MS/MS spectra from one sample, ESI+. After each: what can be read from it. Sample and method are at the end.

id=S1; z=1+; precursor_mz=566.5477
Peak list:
  548.5377[100]
  264.2681[82] C18H34N+
  566.5462[15] C36H72NO3+ (precursor)
  282.2775[14]
  530.5298[9] C36H68NO+ (loss of 2 H2O)
  252.2676[7] C17H34N+
  518.5299[4] C35H68NO+ (loss of CH4O2)
  284.2967[2]
ID: Lipid: Cer 18:1;O2/18:0 (C36H71NO3, [M+H]+). Retention time: 449 s.

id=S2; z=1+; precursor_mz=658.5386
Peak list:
  313.2739[100] C19H37O3+
  658.5384[70] C41H72NO5+ (precursor)
  385.2742[21] C25H37O3+
  641.5096[20]
  623.5044[11] C41H67O4+ (loss of H2O + NH3)
  311.2374[10] C22H31O+
  293.2275[7] C22H29+
  239.2374[3]
  227.1811[2]
  257.2448[2]
  269.2274[2]
  215.1800[1]
  145.1011[1]
  211.1454[1]
  131.0854[1]
  169.1036[1]
  201.1634[1]
  213.1646[1]
  251.1771[1]
  173.1328[1]
ID: [M+NH4]+ of DG 16:0_22:6, C41H68O5 (rule-based lipid annotation). Retention time: 449 s.

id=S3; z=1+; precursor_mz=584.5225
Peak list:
  549.4858[100] C35H65O4+ (loss of H2O + NH3)
  313.2732[54] C19H37O3+
  311.2576[52] C19H35O3+
  584.5249[37] C35H70NO5+ (precursor)
  339.2899[12] C21H39O3+
  285.2422[9] C17H33O3+
  567.4941[7]
  239.2397[2]
  237.2225[1]
  135.1175[1]
  257.2448[1]
ID: Fragments are those of a diacylglycerol. Mass fits DG 16:0_16:1, C35H66O5, as [M+NH4]+. Retention time: 451 s.

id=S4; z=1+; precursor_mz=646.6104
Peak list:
  628.6006[100] C42H78NO2+ (loss of H2O)
  262.2528[28] C18H32N+
  264.2684[13] C18H34N+
  610.5909[8] C42H76NO+ (loss of 2 H2O)
  313.2725[6] C19H37O3+
  280.2620[6]
  252.2761[4]
  250.2559[4]
  264.2849[3]
  630.3930[3]
  361.3038[2]
  598.5925[2]
  282.2766[1]
ID: C42H80NO3+; most likely C42H79NO3 as [M+H]+. No structure assigned. Likely class: Sphingolipids. Retention time: 456 s.

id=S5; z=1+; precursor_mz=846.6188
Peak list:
  661.6107[100] C43H81O4+ (loss of C3H8NO6P)
  846.6203[57] C46H89NO10P+ (precursor)
  788.6666[23]
  184.0732[4]
  787.6660[2]
  352.2838[1]
ID: Level 3: PS 40:1 | C46H88NO10P | [M+H]+. Retention time: 458 s.

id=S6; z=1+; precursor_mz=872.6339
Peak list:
  687.6271[100] C45H83O4+ (loss of C3H8NO6P)
  872.6354[64] C48H91NO10P+ (precursor)
  814.6855[63]
  184.0734[13]
  813.6803[7]
  185.0779[2]
  796.6760[1]
ID: PS 42:2, C48H90NO10P, [M+H]+; phosphatidylserine by its class-specific fragments. Retention time: 458 s.

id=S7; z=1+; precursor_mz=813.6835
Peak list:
  813.6771[100] C47H94N2O6P+ (precursor)
  184.0733[49] C5H15NO4P+
  795.6689[13]
  811.0682[7]
  125.0005[4] C2H6O4P+
  184.9624[3]
  86.0982[2]
  184.8495[1]
  736.5935[1]
  612.6060[1]
  185.1680[1]
  185.0690[1]
  264.2679[1]
  166.0629[1]
  104.1081[1]
  184.8658[1]
ID: Fragments are those of a sphingomyelin. Mass fits SM 42:2;O2, C47H93N2O6P, as [M+H]+. Retention time: 460 s.

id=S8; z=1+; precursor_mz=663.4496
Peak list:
  663.4548[100] C42H64O4P+ (precursor)
  495.2656[51] C30H40O4P+ (loss of C12H24)
  607.3903[44] C38H56O4P+ (loss of C4H8)
  551.3281[41] C34H48O4P+ (loss of C8H16)
  439.2015[18] C26H32O4P+
  383.1382[5]
  327.0773[3]
  339.2952[1]
  425.4200[1]
ID: C42H63O4P, seen as [M+H]+. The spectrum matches Tris(2,4-di-tert-butylphenyl)phosphate, CC(C)(C)c1ccc(OP(=O)(Oc2ccc(C(C)(C)C)cc2C(C)(C)C)Oc2ccc(C(C)(C)C)cc2C(C)(C)C)c(C(C)(C)C)c1 (MSI level 2). Compound class: Organic acids and derivatives > Organic phosphoric acids and derivatives. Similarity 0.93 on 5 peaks. Retention time: 462 s.

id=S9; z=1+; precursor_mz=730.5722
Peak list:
  339.2898[100] C21H39O3+
  392.2923[98] C20H43NO4P+
  589.5546[66] C39H73O3+ (loss of C2H8NO4P)
  730.5710[63] C41H81NO7P+ (precursor)
  462.2975[17] C23H45NO6P+
  307.3008[16] C21H39O+
  294.3158[11] C20H40N+
  712.5630[10] C41H79NO6P+ (loss of H2O)
  466.3294[6] C23H49NO6P+
  265.2533[6] C18H33O+
  308.2955[4] C20H38NO+
  247.2433[3]
  135.1178[3]
  728.2318[3]
  571.5438[3]
  338.2087[3]
  121.1021[3]
  289.2895[2]
  448.3193[2]
  149.1332[2]
  312.3268[2]
  419.2552[2]
  95.0870[1]
ID: C41H81NO7P+; most likely C41H80NO7P as [M+H]+. No structure assigned. Likely class: Glycerophospholipids. Retention time: 462 s.

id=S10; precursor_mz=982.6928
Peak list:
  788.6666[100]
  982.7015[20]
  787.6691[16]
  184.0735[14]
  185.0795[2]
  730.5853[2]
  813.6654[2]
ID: Not annotated. Retention time: 463 s.

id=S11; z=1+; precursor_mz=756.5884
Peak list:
  756.5886[100] C43H83NO7P+ (precursor)
  339.2887[33] C21H39O3+
  615.5674[17]
  418.3075[16] C22H45NO4P+
  367.3208[14] C23H43O3+
  390.2765[6] C20H41NO4P+
  365.3053[4] C23H41O3+
  462.2973[2] C23H45NO6P+
  738.5758[2]
  392.2943[2]
  393.3342[1]
  320.3308[1]
  333.3149[1]
  490.3279[1]
  754.1532[1]
  364.2636[1]
  265.2520[1]
  308.2939[1]
ID: C43H83NO7P+; most likely C43H82NO7P as [M+H]+. No structure assigned. Likely class: Glycerophospholipids. Retention time: 467 s.

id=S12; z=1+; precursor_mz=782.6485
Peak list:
  782.6470[100] C46H88NO8+ (precursor)
  602.5854[28] C40H76NO2+ (loss of C6H12O6)
  264.2692[14] C18H34N+
  620.5961[9] C40H78NO3+ (loss of C6H10O5)
  604.6009[5] C40H78NO2+ (loss of C6H10O6)
  590.5854[4] C39H76NO2+ (loss of C7H12O6)
  252.2690[2] C17H34N+
  641.5853[2] C43H77O3+ (loss of C3H11NO5)
  393.3362[2] C25H45O3+
  356.3525[1] C22H46NO2+
  282.2808[1]
  780.1409[1]
  390.2772[1]
  362.2751[1]
  338.3413[1]
  764.6169[1]
ID: Fragments are those of a hexosylceramide. Mass fits HexCer 18:1;O2/22:1, C46H87NO8, as [M+H]+. Double-bond positions are not determined. Retention time: 469 s.

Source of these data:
This injection: run type: pooled QC; method: positive ion mode
Data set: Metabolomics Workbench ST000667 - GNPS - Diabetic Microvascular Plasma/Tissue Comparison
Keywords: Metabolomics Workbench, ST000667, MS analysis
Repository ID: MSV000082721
